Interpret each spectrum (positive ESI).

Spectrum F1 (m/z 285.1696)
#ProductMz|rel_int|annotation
81.0699|276|C6H9+
95.0855|310|C7H11+ loss of C8H14O5
97.0648|357|C6H9O+ loss of C9H16O4
101.0597|264|C5H9O2+ loss of C10H16O3
107.0855|250|C8H11+ loss of C7H14O5
109.0647|285|C7H9O+ loss of C8H16O4
109.1011|311|C8H13+ loss of C7H12O5
111.0804|363|C7H11O+ loss of C8H14O4
119.0855|314|C9H11+ loss of C6H14O5
121.1011|264|
123.0804|482|
147.1168|306|C11H15+ loss of C4H10O5
151.0753|273|C9H11O2+ loss of C6H14O3
165.0910|478|C10H13O2+ loss of C5H12O3
175.1118|250|C12H15O+ loss of C3H10O4
179.1067|297|C11H15O2+ loss of C4H10O3
189.1274|390|C13H17O+ loss of C2H8O4
193.0859|584|
193.1223|287|C12H17O2+ loss of C3H8O3
202.0777|439|
207.1379|821|C13H19O2+ loss of C2H6O3
217.1223|398|C14H17O2+ loss of CH8O3
225.1121|331|C12H17O4+ loss of C3H8O
225.1273|323|
235.1328|1000|C14H19O3+ loss of CH6O2
249.1485|868|C15H21O3+ loss of 2 H2O
253.1433|258|C14H21O4+ loss of CH4O
267.1590|505|C15H23O4+ loss of H2O
Assignment: Composition C15H25O5+; not identified further. Estimated probability 1.00. Eluted at 449 s.

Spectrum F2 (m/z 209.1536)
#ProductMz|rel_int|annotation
57.0335|313|C3H5O+ loss of C10H16O
81.0699|264|C6H9+ loss of C7H12O2
93.0699|322|C7H9+ loss of C6H12O2
95.0491|789|C6H7O+ loss of C7H14O
95.0855|296|C7H11+ loss of C6H10O2
97.0648|200|C6H9O+ loss of C7H12O
107.0855|512|C8H11+ loss of C5H10O2
109.0647|1000|C7H9O+ loss of C6H12O
109.1011|209|C8H13+ loss of C5H8O2
119.0855|386|C9H11+ loss of C4H10O2
121.1011|479|
123.0804|238|
125.0960|198|C8H13O+ loss of C5H8O
131.0855|227|C10H11+ loss of C3H10O2
135.0804|337|C9H11O+ loss of C4H10O
135.1168|549|C10H15+ loss of C3H6O2
137.0961|684|C9H13O+ loss of C4H8O
149.0961|819|C10H13O+ loss of C3H8O
149.1325|333|C11H17+ loss of C2H4O2
151.1117|243|C10H15O+ loss of C3H6O
163.1118|327|C11H15O+ loss of C2H6O
167.1067|248|C10H15O2+ loss of C3H6
173.1324|191|C13H17+ loss of 2 H2O
177.0910|188|
191.1066|300|
191.1430|409|C13H19O+ loss of H2O
202.0777|276|
209.1535|921|C13H21O2+ precursor
Assignment: Composition C13H21O2+; not identified further. Estimated probability 1.00. Eluted at 472 s.

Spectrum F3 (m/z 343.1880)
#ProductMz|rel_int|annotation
55.0542|310|C4H7+
57.0699|1000|C4H9+
59.0491|136|C3H7O+
83.0855|362|C6H11+
89.0597|83|C4H9O2+
98.9841|513|H4O4P+
101.0960|449|C6H13O+
124.9997|182|C2H6O4P+
142.1228|37|
143.0103|524|C2H8O5P+
169.0262|32|
187.0365|57|C4H12O6P+ loss of C10H20O
199.0730|180|C6H16O5P+ loss of C8H16O2
202.0777|289|
203.0811|34|
240.2321|87|
243.0991|565|C8H20O6P+ loss of C6H12O
343.1887|133|C14H32O7P+ precursor
Assignment: C14H32O7P+; most likely C14H31O7P as [M+H]+. No structure assigned. Likely class: Organic phosphoric acids and derivatives. Estimated probability 0.95. Eluted at 458 s.
Candidates for C14H31O7P [M+H]+, with the chance of each: bis(2-butoxyethyl) 2-hydroxyethyl phosphate, CCCCOCCOP(=O)(OCCO)OCCOCCCC 0.30; CCCCOCCOCCOP(=O)(O)OCCOCCCC (in silico) 0.11; something else 0.59

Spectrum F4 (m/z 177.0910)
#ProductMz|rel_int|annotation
43.0178|77|C2H3O+ loss of C9H10O
69.0335|45|C4H5O+ loss of C7H8O
69.0699|34|C5H9+ loss of C6H4O2
79.0542|55|C6H7+ loss of C5H6O2
81.0699|44|C6H9+ loss of C5H4O2
91.0542|95|C7H7+ loss of C4H6O2
93.0698|166|C7H9+ loss of C4H4O2
95.0855|44|C7H11+ loss of C4H2O2
105.0698|120|C8H9+ loss of C3H4O2
107.0491|35|C7H7O+ loss of C4H6O
107.0855|265|C8H11+ loss of C3H2O2
117.0698|150|C9H9+ loss of C2H4O2
119.0855|163|C9H11+ loss of C2H2O2
121.0647|99|C8H9O+ loss of C3H4O
121.1011|214|
131.0855|292|C10H11+ loss of CH2O2
133.1012|154|C10H13+ loss of CO2
135.0804|245|C9H11O+ loss of C2H2O
135.1168|181|
144.0934|43|
145.0648|36|C10H9O+ loss of CH4O
149.0233|123|
149.0597|67|C9H9O2+ loss of C2H4
149.0961|417|C10H13O+ loss of CO
149.1324|69|
159.0804|200|C11H11O+ loss of H2O
159.1168|387|
177.0910|1000|C11H13O2+ precursor
Assignment: Composition C11H13O2+; not identified further. Estimated probability 1.00. Eluted at 465 s.

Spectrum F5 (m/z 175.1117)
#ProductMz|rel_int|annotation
43.0178|31|C2H3O+ loss of C10H12
55.0543|23|
59.0492|87|C3H7O+ loss of C9H8
67.0542|32|C5H7+ loss of C7H8O
69.0699|28|
79.0542|32|C6H7+ loss of C6H8O
81.0699|81|C6H9+ loss of C6H6O
87.0440|39|
88.0215|45|
91.0542|143|C7H7+ loss of C5H8O
93.0699|94|C7H9+ loss of C5H6O
95.0855|74|C7H11+ loss of C5H4O
105.0334|309|C7H5O+ loss of C5H10
105.0698|193|C8H9+ loss of C4H6O
107.0854|60|C8H11+ loss of C4H4O
117.0697|24|
119.0855|386|C9H11+ loss of C3H4O
129.0698|39|C10H9+ loss of C2H6O
130.0322|37|
131.0855|69|C10H11+ loss of C2H4O
133.0648|52|C9H9O+ loss of C3H6
133.1012|386|C10H13+ loss of C2H2O
142.0777|43|
147.0804|718|C10H11O+ loss of C2H4
147.1168|286|C11H15+ loss of CO
157.1012|128|C12H13+ loss of H2O
160.0882|47|
175.1117|1000|C12H15O+ precursor
Assignment: Composition C12H15O+; not identified further. Estimated probability 1.00. Eluted at 458 s.

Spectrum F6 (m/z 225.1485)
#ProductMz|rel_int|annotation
67.0542|129|C5H7+ loss of C8H14O3
81.0699|252|C6H9+ loss of C7H12O3
91.0542|159|C7H7+ loss of C6H14O3
95.0855|151|C7H11+ loss of C6H10O3
97.0648|207|C6H9O+ loss of C7H12O2
105.0698|157|C8H9+ loss of C5H12O3
107.0855|107|C8H11+ loss of C5H10O3
109.0647|130|C7H9O+ loss of C6H12O2
109.1011|135|C8H13+ loss of C5H8O3
111.0440|111|C6H7O2+ loss of C7H14O
119.0855|254|C9H11+ loss of C4H10O3
121.1011|133|
123.0804|129|
133.1011|266|C10H13+ loss of C3H8O3
137.0597|107|C8H9O2+ loss of C5H12O
137.0960|143|C9H13O+ loss of C4H8O2
147.0804|295|C10H11O+ loss of C3H10O2
147.1168|1000|C11H15+ loss of C2H6O3
151.0753|113|C9H11O2+ loss of C4H10O
157.1012|294|C12H13+ loss of CH8O3
165.0910|775|C10H13O2+ loss of C3H8O
165.1273|389|C11H17O+ loss of C2H4O2
175.1117|691|C12H15O+ loss of CH6O2
180.1746|448|
193.0859|152|
193.1223|791|C12H17O2+ loss of CH4O
202.0777|126|
225.1485|309|C13H21O3+ precursor
Assignment: Composition C13H21O3+; not identified further. Estimated probability 1.00. Eluted at 456 s.

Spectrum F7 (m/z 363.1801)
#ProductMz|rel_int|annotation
95.0855|149|C7H11+
97.0648|155|C6H9O+
107.0855|161|C8H11+
123.0804|143|
157.1011|156|C12H13+
202.0777|314|
215.1067|135|C14H15O2+ loss of C6H12O4
225.1274|157|C16H17O+ loss of C4H10O5
229.1223|210|C15H17O2+ loss of C5H10O4
239.1431|136|C17H19O+ loss of C3H8O5
243.1016|179|C15H15O3+ loss of C5H12O3
243.1380|247|C16H19O2+ loss of C4H8O4
257.1172|153|C16H17O3+ loss of C4H10O3
257.1535|231|C17H21O2+ loss of C3H6O4
267.1379|149|C18H19O2+ loss of C2H8O4
271.0967|153|
271.1328|217|C17H19O3+ loss of C3H8O3
285.1122|179|C17H17O4+ loss of C3H10O2
285.1486|339|C18H21O3+ loss of C2H6O3
289.1434|144|C17H21O4+ loss of C3H6O2
299.1642|179|C19H23O3+ loss of CH2O2 + H2O
303.1230|177|C17H19O5+ loss of C3H8O
303.1591|311|C18H23O4+ loss of C2H4O2
313.1434|163|C19H21O4+ loss of CH6O2
317.1747|250|C19H25O4+ loss of CH2O2
331.1542|239|C19H23O5+ loss of CH4O
345.1699|304|C20H25O5+ loss of H2O
363.1790|1000|C20H27O6+ precursor
Assignment: C20H27O6+; most likely C20H26O6 as [M+H]+. No structure assigned. Estimated probability 0.86. Eluted at 460 s.

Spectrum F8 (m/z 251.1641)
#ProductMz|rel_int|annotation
59.0492|407|C3H7O+ loss of C12H16O2
81.0699|258|C6H9+ loss of C9H14O3
83.0491|319|C5H7O+ loss of C10H16O2
93.0698|280|C7H9+ loss of C8H14O3
95.0855|352|C7H11+ loss of C8H12O3
107.0855|295|C8H11+ loss of C7H12O3
109.1011|209|C8H13+ loss of C7H10O3
111.0440|1000|C6H7O2+ loss of C9H16O
119.0855|196|C9H11+ loss of C6H12O3
121.1011|362|
123.0804|453|
125.0596|262|C7H9O2+ loss of C8H14O
135.0804|212|C9H11O+ loss of C6H12O2
135.1168|189|C10H15+ loss of C5H8O3
145.1012|283|C11H13+ loss of C4H10O3
149.0961|287|C10H13O+ loss of C5H10O2
163.1117|257|C11H15O+ loss of C4H8O2
173.0961|190|C12H13O+ loss of C3H10O2
173.1325|193|C13H17+ loss of C2H6O3
177.0910|247|C11H13O2+ loss of C4H10O
191.1066|478|C12H15O2+ loss of C3H8O
191.1430|210|C13H19O+ loss of C2H4O2
202.0777|269|
205.1223|300|C13H17O2+ loss of C2H6O
219.1015|272|
233.1172|297|
233.1535|355|C15H21O2+ loss of H2O
251.1641|637|C15H23O3+ precursor
Assignment: C15H23O3+; most likely C15H22O3 as [M+H]+. No structure assigned. Estimated probability 0.83. Eluted at 452 s.

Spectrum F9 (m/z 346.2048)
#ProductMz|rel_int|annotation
61.0107|89|C2H5S+
69.0699|48|C5H9+
93.0699|35|
97.0647|55|C6H9O+
107.0855|37|
109.1012|31|
110.0600|235|C6H8NO+
111.0440|37|
128.0706|161|C6H10NO2+
129.0546|42|C6H9O3+
135.1168|60|C10H15+
158.0634|252|C7H12NOS+ loss of C10H20O3
159.0475|68|C7H11O2S+ loss of C10H21NO2
176.0740|1000|C7H14NO2S+ loss of C10H18O2
194.0845|778|C7H16NO3S+ loss of C10H16O
202.0777|162|
261.1486|63|
298.2013|366|C16H28NO4+ loss of CH4S
328.1941|171|C17H30NO3S+ loss of H2O
346.2046|421|C17H32NO4S+ precursor
Assignment: Ion formula probably C17H32NO4S+. Estimated probability 0.87. Eluted at 455 s.

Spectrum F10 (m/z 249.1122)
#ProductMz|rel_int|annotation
57.0335|76|C3H5O+ loss of C11H12O3
57.0699|174|C4H9+ loss of C10H8O4
59.0492|1000|C3H7O+ loss of C11H10O3
95.0491|74|C6H7O+ loss of C8H10O3
95.0855|77|C7H11+ loss of C7H6O4
99.0440|138|C5H7O2+ loss of C9H10O2
105.0698|81|C8H9+ loss of C6H8O4
109.0647|142|C7H9O+ loss of C7H8O3
119.0855|109|C9H11+ loss of C5H6O4
123.0804|105|
133.1011|89|C10H13+ loss of C4H4O4
135.0440|87|C8H7O2+ loss of C6H10O2
137.0597|78|C8H9O2+ loss of C6H8O2
151.0753|112|C9H11O2+ loss of C5H6O2
157.1012|87|C12H13+ loss of C2H4O4
161.0961|133|C11H13O+ loss of C3H4O3
165.0910|89|C10H13O2+ loss of C4H4O2
175.0753|93|C11H11O2+ loss of C3H6O2
175.1117|148|C12H15O+ loss of C2H2O3
189.0910|204|C12H13O2+ loss of C2H4O2
189.1273|160|
202.0777|139|
203.1066|149|C13H15O2+ loss of CH2O2
203.1431|126|
207.1379|182|
231.1016|141|C14H15O3+ loss of H2O
231.1379|169|
249.1121|265|C14H17O4+ precursor
Assignment: Composition C14H17O4+; not identified further. Estimated probability 1.00. Eluted at 451 s.

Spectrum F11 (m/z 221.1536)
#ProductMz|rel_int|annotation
81.0699|174|C6H9+ loss of C8H12O2
93.0699|168|C7H9+ loss of C7H12O2
95.0855|296|C7H11+ loss of C7H10O2
97.0648|106|C6H9O+ loss of C8H12O
105.0698|190|C8H9+ loss of C6H12O2
107.0855|169|C8H11+ loss of C6H10O2
109.0648|150|C7H9O+ loss of C7H12O
109.1011|133|C8H13+ loss of C6H8O2
119.0855|334|C9H11+ loss of C5H10O2
121.1012|159|
123.0804|479|
133.1012|308|C10H13+ loss of C4H8O2
137.0961|270|C9H13O+ loss of C5H8O
147.0805|137|C10H11O+ loss of C4H10O
147.1169|168|C11H15+ loss of C3H6O2
161.0597|184|
161.0961|353|C11H13O+ loss of C3H8O
161.1325|188|C12H17+ loss of C2H4O2
163.1117|132|C11H15O+ loss of C3H6O
175.1117|157|C12H15O+ loss of C2H6O
175.1481|438|C13H19+ loss of CH2O2
185.1325|255|C14H17+ loss of 2 H2O
189.0910|124|
193.1586|161|C13H21O+ loss of CO
202.0777|200|
203.1067|122|
203.1430|276|C14H19O+ loss of H2O
221.1536|1000|C14H21O2+ precursor
Assignment: Composition C14H21O2+; not identified further. Estimated probability 1.00. Eluted at 455 s.

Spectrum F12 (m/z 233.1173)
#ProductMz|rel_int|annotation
105.0698|95|C8H9+ loss of C6H8O3
107.0855|107|C8H11+ loss of C6H6O3
119.0855|136|C9H11+ loss of C5H6O3
121.1011|101|
131.0855|167|C10H11+ loss of C4H6O3
133.1012|104|C10H13+ loss of C4H4O3
135.0804|99|C9H11O+ loss of C5H6O2
145.0648|95|C10H9O+ loss of C4H8O2
145.1012|325|C11H13+ loss of C3H4O3
149.0961|105|C10H13O+ loss of C4H4O2
159.0805|215|C11H11O+ loss of C3H6O2
159.1168|333|C12H15+ loss of C2H2O3
163.1118|97|C11H15O+ loss of C3H2O2
173.0597|181|C11H9O2+ loss of C3H8O
173.0961|565|C12H13O+ loss of C2H4O2
173.1324|334|
175.1117|133|C12H15O+ loss of C2H2O2
187.1117|232|C13H15O+ loss of CH2O2
187.1481|165|
191.1067|187|C12H15O2+ loss of C2H2O
191.1431|121|
201.0909|144|C13H13O2+ loss of CH4O
202.0777|252|
205.0860|94|C12H13O3+ loss of C2H4
205.1222|171|C13H17O2+ loss of CO
215.1066|327|C14H15O2+ loss of H2O
215.1430|188|
233.1172|1000|C14H17O3+ precursor
Assignment: Composition C14H17O3+; not identified further. Estimated probability 1.00. Eluted at 446 s.

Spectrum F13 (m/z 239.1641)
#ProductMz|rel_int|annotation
81.0699|171|C6H9+ loss of C8H14O3
95.0855|294|C7H11+ loss of C7H12O3
97.0648|220|C6H9O+ loss of C8H14O2
107.0855|202|C8H11+ loss of C6H12O3
109.0647|225|C7H9O+ loss of C7H14O2
109.1011|231|C8H13+ loss of C6H10O3
111.0440|200|C6H7O2+ loss of C8H16O
113.0596|170|C6H9O2+ loss of C8H14O
119.0855|249|C9H11+ loss of C5H12O3
121.1011|251|
123.0804|592|
133.1012|335|C10H13+ loss of C4H10O3
135.1168|169|C10H15+ loss of C4H8O3
137.0961|228|C9H13O+ loss of C5H10O2
161.0961|263|C11H13O+ loss of C3H10O2
161.1325|180|C12H17+ loss of C2H6O3
165.0910|170|C10H13O2+ loss of C4H10O
175.1481|268|C13H19+ loss of CH2O2 + H2O
179.1066|579|C11H15O2+ loss of C3H8O
179.1431|162|C12H19O+ loss of C2H4O2
193.1223|213|C12H17O2+ loss of C2H6O
193.1586|197|C13H21O+ loss of CH2O2
202.0777|203|
203.1430|238|C14H19O+ loss of 2 H2O
207.1015|327|
221.1173|165|
221.1536|1000|C14H21O2+ loss of H2O
239.1641|458|C14H23O3+ precursor
Assignment: Composition C14H23O3+; not identified further. Estimated probability 1.00. Eluted at 456 s.

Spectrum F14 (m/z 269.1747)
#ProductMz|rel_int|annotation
81.0699|500|C6H9+ loss of C9H16O4
83.0855|516|C6H11+ loss of C9H14O4
95.0855|711|C7H11+ loss of C8H14O4
97.0647|534|C6H9O+ loss of C9H16O3
107.0855|676|C8H11+ loss of C7H14O4
109.1011|713|C8H13+ loss of C7H12O4
111.0440|555|C6H7O2+ loss of C9H18O2
111.0804|460|C7H11O+ loss of C8H14O3
113.0596|552|C6H9O2+ loss of C9H16O2
121.0647|501|C8H9O+ loss of C7H16O3
121.1011|616|
123.0804|873|
135.0804|460|C9H11O+ loss of C6H14O3
137.0961|676|C9H13O+ loss of C6H12O3
139.0753|447|C8H11O2+ loss of C7H14O2
149.0961|485|C10H13O+ loss of C5H12O3
153.0910|524|C9H13O2+ loss of C6H12O2
173.1324|656|C13H17+ loss of C2H8O4
177.0910|526|
191.1066|539|C12H15O2+ loss of C3H10O2
191.1430|816|C13H19O+ loss of C2H6O3
193.1223|540|C12H17O2+ loss of C3H8O2
195.1016|652|C11H15O3+ loss of C4H10O
202.0777|704|
209.1171|557|C12H17O3+ loss of C3H8O
209.1536|1000|C13H21O2+ loss of C2H4O2
233.1535|566|C15H21O2+ loss of 2 H2O
251.1641|836|C15H23O3+ loss of H2O
Assignment: C15H25O4+; most likely C15H24O4 as [M+H]+. No structure assigned. Estimated probability 0.83. Eluted at 460 s.
Candidates for C15H24O4 [M+H]+, with the chance of each: CC(=O)OC(C)CCC12OOC(C=C1C)CC2(C)C 0.06; CC(=O)OC(C)C=CC12OC(CC1(C)C)CC2(C)O 0.04; something else 0.90

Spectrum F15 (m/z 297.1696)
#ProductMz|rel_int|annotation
81.0699|150|C6H9+
95.0855|109|C7H11+
107.0855|133|C8H11+ loss of C8H14O5
109.0647|117|C7H9O+ loss of C9H16O4
121.1011|125|
123.0804|161|
125.0597|147|C7H9O2+ loss of C9H16O3
137.0960|118|C9H13O+ loss of C7H12O4
149.0597|377|C9H9O2+ loss of C7H16O3
159.1168|116|C12H15+ loss of C4H10O5
177.0910|153|C11H13O2+ loss of C5H12O3
187.1117|165|C13H15O+ loss of C3H10O4
191.1066|175|C12H15O2+ loss of C4H10O3
202.0777|210|
205.0859|123|
205.1223|482|C13H17O2+ loss of C3H8O3
215.1066|171|C14H15O2+ loss of C2H10O3
219.1379|138|C14H19O2+ loss of C2H6O3
233.1172|1000|C14H17O3+ loss of C2H8O2
237.1121|124|C13H17O4+ loss of C3H8O
237.1484|151|C14H21O3+ loss of C2H4O2
247.1328|141|C15H19O3+ loss of CH6O2
251.1641|148|C15H23O3+ loss of CH2O2
261.1485|107|C16H21O3+ loss of 2 H2O
265.1070|111|
265.1433|396|C15H21O4+ loss of CH4O
279.1590|116|C16H23O4+ loss of H2O
297.1687|150|C16H25O5+ precursor
Assignment: C16H25O5+; most likely C16H24O5 as [M+H]+. No structure assigned. Estimated probability 0.83. Eluted at 453 s.

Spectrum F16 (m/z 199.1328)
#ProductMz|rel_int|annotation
55.0542|284|C4H7+ loss of C7H12O3
57.0699|195|C4H9+ loss of C7H10O3
69.0699|931|C5H9+ loss of C6H10O3
74.0964|865|
79.0542|228|C6H7+ loss of C5H12O3
81.0699|409|C6H9+ loss of C5H10O3
83.0491|170|C5H7O+ loss of C6H12O2
83.0855|378|C6H11+ loss of C5H8O3
93.0698|558|C7H9+ loss of C4H10O3
95.0855|375|C7H11+ loss of C4H8O3
97.0647|386|C6H9O+ loss of C5H10O2
97.1011|417|C7H13+ loss of C4H6O3
100.0756|245|
107.0855|395|C8H11+ loss of C3H8O3
111.0804|277|C7H11O+ loss of C4H8O2
111.1168|181|C8H15+ loss of C3H4O3
121.1011|1000|
123.0804|330|
123.1167|170|C9H15+ loss of C2H4O3
125.0961|340|C8H13O+ loss of C3H6O2
139.0753|400|C8H11O2+ loss of C3H8O
139.1117|663|C9H15O+ loss of C2H4O2
143.0855|310|
157.1012|272|
163.1481|260|
167.0702|184|
171.0804|290|
171.1168|337|
Assignment: Composition C11H19O3+; not identified further. Estimated probability 1.00. Eluted at 453 s.

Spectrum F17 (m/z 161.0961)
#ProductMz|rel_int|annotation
43.0178|54|C2H3O+ loss of C9H10
55.0179|15|C3H3O+ loss of C8H10
55.0543|14|C4H7+ loss of C7H6O
67.0542|33|C5H7+ loss of C6H6O
79.0542|24|C6H7+ loss of C5H6O
91.0542|186|C7H7+ loss of C4H6O
93.0698|22|C7H9+ loss of C4H4O
95.0491|13|C6H7O+ loss of C5H6
105.0335|27|C7H5O+ loss of C4H8
105.0698|188|C8H9+ loss of C3H4O
107.0491|27|C7H7O+ loss of C4H6
115.0542|7|
117.0698|102|C9H9+ loss of C2H4O
119.0855|192|C9H11+ loss of C2H2O
128.0621|36|C10H8+•
131.0856|23|C10H11+ loss of CH2O
133.0648|64|C9H9O+ loss of C2H4
133.1012|248|C10H13+ loss of CO
137.9869|12|
143.0855|153|C11H11+ loss of H2O
146.0725|12|
161.0961|1000|C11H13O+ precursor
Assignment: Composition C11H13O+; not identified further. Estimated probability 1.00. Eluted at 448 s.

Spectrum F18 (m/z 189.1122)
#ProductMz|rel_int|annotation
55.0543|138|C4H7+ loss of C5H10O4
69.0699|133|C5H9+ loss of C4H8O4
83.0855|1000|C6H11+ loss of C3H6O4
93.0698|32|
95.0855|32|
111.0804|529|C7H11O+ loss of C2H6O3
119.0855|71|
133.1012|67|
139.0753|244|C8H11O2+ loss of CH6O2
143.1067|122|C8H15O2+ loss of CH2O2
147.1169|52|
157.0860|164|C8H13O3+ loss of CH4O
161.0960|99|
171.1016|74|C9H15O3+ loss of H2O
171.1169|37|
189.1121|383|C9H17O4+ precursor
Assignment: Composition C9H17O4+; not identified further. Estimated probability 1.00. Eluted at 465 s.

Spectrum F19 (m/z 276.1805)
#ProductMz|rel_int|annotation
95.0855|43|C7H11+ loss of C6H15NO5
107.0855|43|C8H11+ loss of C5H15NO5
121.1011|88|
131.0855|46|C10H11+ loss of C3H15NO5
139.1117|64|C9H15O+ loss of C4H11NO4
149.0961|176|C10H13O+ loss of C3H13NO4
167.1066|1000|C10H15O2+ loss of C3H11NO3
177.0910|89|C11H13O2+ loss of C2H13NO3
181.1223|109|C11H17O2+ loss of C2H9NO3
195.1015|658|C11H15O3+ loss of C2H11NO2
209.1172|50|C12H17O3+ loss of CH9NO2
213.1121|372|C11H17O4+ loss of C2H9NO
227.1277|464|C12H19O4+ loss of CH7NO
Assignment: C13H26NO5+; most likely C13H22O5 as [M+NH4]+. No structure assigned. Estimated probability 1.00. Eluted at 463 s.
Candidates for C13H22O5 [M+NH4]+, with the chance of each: dimethyl 4-oxoundecanedioate, COC(=O)CCCCCCC(=O)CCC(=O)OC 0.43; dimethyl 6-oxoundecanedioate, COC(=O)CCCCC(=O)CCCCC(=O)OC 0.09; dimethyl 5-oxoundecanedioate, COC(=O)CCCCCC(=O)CCCC(=O)OC 0.06; dimethyl 2-(4-oxobutyl)heptanedioate, COC(=O)CCCCC(CCCC=O)C(=O)OC 0.06; something else 0.36

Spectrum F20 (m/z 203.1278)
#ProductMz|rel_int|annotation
55.0543|129|C4H7+ loss of C6H12O4
69.0699|126|C5H9+ loss of C5H10O4
83.0855|1000|C6H11+ loss of C4H8O4
93.0699|34|
111.0804|598|C7H11O+ loss of C3H8O3
125.0961|33|
139.0753|290|C8H11O2+ loss of C2H8O2
143.1066|154|C8H15O2+ loss of C2H4O2
157.0859|222|C8H13O3+ loss of C2H6O
171.1016|57|C9H15O3+ loss of CH4O
189.1121|683|C9H17O4+ loss of CH2
Assignment: C10H19O4+; most likely C10H18O4 as [M+H]+. No structure assigned. Likely class: Fatty Acyls. Estimated probability 0.99. Eluted at 465 s.
Candidates for C10H18O4 [M+H]+, with the chance of each: 8-ethoxy-8-oxooctanoic acid, CCOC(=O)CCCCCCC(=O)O 0.18; Dimethyl suberate, COC(=O)CCCCCCC(=O)OC 0.13; Sebacic acid, O=C(O)CCCCCCCCC(=O)O 0.09; COC(=O)CCCCCCCC(=O)O 0.08; something else 0.52

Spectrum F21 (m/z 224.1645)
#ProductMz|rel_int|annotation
71.0491|49|C4H7O+ loss of C9H15NO
81.0699|75|C6H9+ loss of C7H13NO2
93.0698|43|C7H9+ loss of C6H13NO2
95.0855|131|C7H11+ loss of C6H11NO2
97.0648|38|C6H9O+ loss of C7H13NO
105.0698|42|C8H9+ loss of C5H13NO2
107.0855|67|C8H11+ loss of C5H11NO2
109.0648|51|C7H9O+ loss of C6H13NO
109.1011|60|C8H13+ loss of C5H9NO2
119.0855|45|C9H11+ loss of C4H11NO2
121.1011|57|
123.0804|79|
125.0597|42|C7H9O2+ loss of C6H13N
147.1168|87|C11H15+ loss of C2H7NO2
149.0961|112|C10H13O+ loss of C3H9NO
151.0753|70|C9H11O2+ loss of C4H11N
164.1070|294|C10H14NO+ loss of C3H8O
164.1147|40|
165.0909|44|C10H13O2+ loss of C3H9N
165.1274|130|C11H17O+ loss of C2H5NO
183.1379|84|C11H19O2+ loss of C2H3N
192.1019|40|
193.1223|100|C12H17O2+ loss of CH5N
197.1536|75|C12H21O2+ loss of HCN
202.0777|98|
206.1539|567|C13H20NO+ loss of H2O
207.1379|49|C13H19O2+ loss of NH3
224.1645|1000|C13H22NO2+ precursor
Assignment: Composition C13H22NO2+; not identified further. Estimated probability 1.00. Eluted at 450 s.

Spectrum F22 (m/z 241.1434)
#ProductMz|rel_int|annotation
81.0699|258|C6H9+ loss of C7H12O4
93.0698|213|C7H9+ loss of C6H12O4
95.0855|402|C7H11+ loss of C6H10O4
107.0491|313|C7H7O+ loss of C6H14O3
107.0854|282|C8H11+ loss of C5H10O4
109.1011|317|C8H13+ loss of C5H8O4
111.0440|231|C6H7O2+ loss of C7H14O2
111.0804|248|C7H11O+ loss of C6H10O3
113.0596|355|C6H9O2+ loss of C7H12O2
121.1011|510|
123.0804|354|
123.1168|199|C9H15+ loss of C4H6O4
135.1168|288|C10H15+ loss of C3H6O4
149.1325|187|C11H17+ loss of C2H4O4
163.1117|385|C11H15O+ loss of C2H6O3
167.0703|1000|C9H11O3+ loss of C4H10O
167.1430|222|C11H19O+ loss of C2H2O3
177.1274|221|C12H17O+ loss of CH2O2 + H2O
181.0859|336|C10H13O3+ loss of C3H8O
181.1222|336|C11H17O2+ loss of C2H4O2
191.1066|255|C12H15O2+ loss of CH6O2
195.1379|190|C12H19O2+ loss of CH2O2
202.0777|358|
205.1223|312|C13H17O2+ loss of 2 H2O
209.1171|269|C12H17O3+ loss of CH4O
223.1328|375|C13H19O3+ loss of H2O
223.1692|193|
241.1433|296|C13H21O4+ precursor
Assignment: C13H21O4+; most likely C13H20O4 as [M+H]+. No structure assigned. Estimated probability 0.96. Eluted at 468 s.

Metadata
Acquired on: Orbitrap Exploris 120
Preparation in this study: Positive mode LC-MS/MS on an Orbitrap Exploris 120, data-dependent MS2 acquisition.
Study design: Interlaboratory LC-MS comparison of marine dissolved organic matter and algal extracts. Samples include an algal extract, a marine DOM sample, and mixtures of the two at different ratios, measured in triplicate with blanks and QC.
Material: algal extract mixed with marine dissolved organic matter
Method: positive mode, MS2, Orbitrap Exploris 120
Title: DOM Interlab LCMS Study - Lab 19
MassIVE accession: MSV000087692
